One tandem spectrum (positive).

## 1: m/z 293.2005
w (0-4%): 160.0757, 176.1270, 237.0767
m (4-15%): 57.0454 [C2H5N2+], 91.0547 [C7H7+], 120.0888, 158.0962 [C11H12N+], 170.0962, 174.0913, 203.0940, 236.0738
s (15-50%): 171.1041, 175.1228 [C11H15N2+], 293.2009 [precursor]
vs (50-100%): 119.0857 [C9H11+]
Assignment: C20H25N2+; most likely C20H24N2 as [M+H]+. No structure assigned. Confidence 0.88. RT = 1330 s

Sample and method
Source given for the study: environmental samples
Method: carbonyl derivatization
Data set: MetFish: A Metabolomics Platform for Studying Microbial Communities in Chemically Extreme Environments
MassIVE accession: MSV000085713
